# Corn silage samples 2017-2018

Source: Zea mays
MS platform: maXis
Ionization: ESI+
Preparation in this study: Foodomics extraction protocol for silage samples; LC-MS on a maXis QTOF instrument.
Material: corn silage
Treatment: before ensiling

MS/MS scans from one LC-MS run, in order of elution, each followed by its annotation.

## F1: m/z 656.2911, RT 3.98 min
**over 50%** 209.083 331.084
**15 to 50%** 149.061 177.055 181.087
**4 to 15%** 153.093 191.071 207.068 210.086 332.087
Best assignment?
Composition C31H46NO14+; not identified further.
Fragment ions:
  331.084 C17H15O7+
  209.083 C11H13O4+
  207.068 C11H11O4+
  191.071 C11H11O3+
  181.087 C10H13O3+
  177.055 C10H9O3+
  153.093 C9H13O2+
  149.061 C9H9O2+

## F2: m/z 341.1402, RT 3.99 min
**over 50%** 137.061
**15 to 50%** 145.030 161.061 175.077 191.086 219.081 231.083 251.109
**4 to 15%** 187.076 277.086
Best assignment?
Composition C20H21O5+; not identified further.
Possible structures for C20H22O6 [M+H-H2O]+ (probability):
  Dehydrodiconiferyl alcohol, COc1cc(C2Oc3c(OC)cc(C=CCO)cc3C2CO)ccc1O, p=0.09
  COc1cc(C2Oc3cc(C=CCO)cc(OC)c3C2CO)ccc1O, p=0.03
  not listed, p=0.88
Fragment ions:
  251.109 C17H15O2+ loss of C3H6O3
  231.083 C17H11O+
  219.081 C16H11O+
  191.086 C15H11+
  187.076 C12H11O2+
  175.077 C11H11O2+
  161.061 C10H9O2+
  145.030 C9H5O2+
  137.061 C8H9O2+

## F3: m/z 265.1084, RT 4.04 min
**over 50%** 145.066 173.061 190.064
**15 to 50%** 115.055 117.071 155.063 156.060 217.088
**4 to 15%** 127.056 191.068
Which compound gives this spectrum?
Composition C14H17O5+; not identified further.
Fragment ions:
  217.088 C13H13O3+ loss of CH4O2
  173.061 C11H9O2+ loss of C3H8O3
  145.066 C10H9O+
  127.056 C10H7+
  117.071 C9H9+
  115.055 C9H7+

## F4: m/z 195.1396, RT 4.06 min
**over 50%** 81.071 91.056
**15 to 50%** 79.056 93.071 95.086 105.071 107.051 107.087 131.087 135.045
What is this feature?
Composition C12H19O2+; not identified further.
Fragment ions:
  131.087 C10H11+ loss of C2H8O2
  107.087 C8H11+ loss of C4H8O2
  107.051 C7H7O+ loss of C5H12O
  105.071 C8H9+ loss of C4H10O2
  95.086 C7H11+
  93.071 C7H9+
  91.056 C7H7+
  81.071 C6H9+
  79.056 C6H7+

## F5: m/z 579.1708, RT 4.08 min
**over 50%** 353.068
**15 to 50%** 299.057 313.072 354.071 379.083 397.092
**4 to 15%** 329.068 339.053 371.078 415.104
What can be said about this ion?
Composition C27H31O14+; not identified further.
Fragment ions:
  415.104 C21H19O9+
  371.078 C19H15O8+
  353.068 C19H13O7+
  339.053 C18H11O7+
  329.068 C17H13O7+
  313.072 C17H13O6+
  299.057 C16H11O6+

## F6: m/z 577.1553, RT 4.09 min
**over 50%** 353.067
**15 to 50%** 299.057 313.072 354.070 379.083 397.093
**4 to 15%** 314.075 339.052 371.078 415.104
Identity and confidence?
Composition C27H29O14+; not identified further. Class: Flavonoids.
Fragment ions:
  415.104 C21H19O9+
  397.093 C21H17O8+
  379.083 C21H15O7+
  371.078 C19H15O8+
  353.067 C19H13O7+
  339.052 C18H11O7+
  313.072 C17H13O6+
  299.057 C16H11O6+

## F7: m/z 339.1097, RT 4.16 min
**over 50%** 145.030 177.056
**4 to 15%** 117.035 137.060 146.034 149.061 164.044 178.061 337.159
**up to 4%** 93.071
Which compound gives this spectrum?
Composition C16H19O8+; not identified further. Class: Cinnamic acids and derivatives.
Fragment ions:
  177.056 C10H9O3+
  149.061 C9H9O2+
  145.030 C9H5O2+
  117.035 C8H5O+

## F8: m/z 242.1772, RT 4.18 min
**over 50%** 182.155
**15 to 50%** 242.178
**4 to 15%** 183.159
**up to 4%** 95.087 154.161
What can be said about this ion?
C13H24NO3+; most likely C13H23NO3 as [M+H]+. No structure assigned.
Fragment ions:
  242.178 C13H24NO3+ (precursor)
  182.155 C11H20NO+ loss of C2H4O2

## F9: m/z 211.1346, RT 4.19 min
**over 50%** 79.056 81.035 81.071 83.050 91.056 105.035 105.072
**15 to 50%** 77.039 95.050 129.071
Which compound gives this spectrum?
Composition C12H19O3+; not identified further.
Fragment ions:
  129.071 C10H9+ loss of C2H10O3
  105.072 C8H9+
  105.035 C7H5O+
  95.050 C6H7O+
  91.056 C7H7+
  83.050 C5H7O+
  81.071 C6H9+
  81.035 C5H5O+
  79.056 C6H7+
  77.039 C6H5+

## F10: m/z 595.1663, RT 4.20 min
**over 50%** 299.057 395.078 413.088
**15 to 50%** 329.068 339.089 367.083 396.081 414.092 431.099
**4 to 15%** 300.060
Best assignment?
Composition C27H31O15+; not identified further.
Fragment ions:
  431.099 C21H19O10+
  413.088 C21H17O9+
  367.083 C20H15O7+
  339.089 C19H15O6+
  329.068 C17H13O7+
  299.057 C16H11O6+

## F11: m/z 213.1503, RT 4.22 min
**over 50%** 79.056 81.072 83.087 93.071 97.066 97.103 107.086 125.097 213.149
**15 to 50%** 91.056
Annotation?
Composition C12H21O3+; not identified further.
Fragment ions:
  213.149 C12H21O3+ (precursor)
  125.097 C8H13O+ loss of C4H8O2
  107.086 C8H11+
  97.103 C7H13+
  97.066 C6H9O+
  93.071 C7H9+
  91.056 C7H7+
  83.087 C6H11+
  81.072 C6H9+
  79.056 C6H7+

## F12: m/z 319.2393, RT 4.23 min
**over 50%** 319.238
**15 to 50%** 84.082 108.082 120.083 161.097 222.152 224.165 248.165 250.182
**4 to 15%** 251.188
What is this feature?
C19H31N2O2+ fits the precursor and fragments; [M+H]+ of C19H30N2O2. Structure not assigned.
Fragment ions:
  319.238 C19H31N2O2+ (precursor)
  250.182 C15H24NO2+ loss of C4H7N
  248.165 C15H22NO2+ loss of C4H9N
  224.165 C13H22NO2+ loss of C6H9N
  222.152 C13H20NO2+ loss of C6H11N
  161.097 C11H13O+
  120.083 C8H10N+
  108.082 C7H10N+
  84.082 C5H10N+
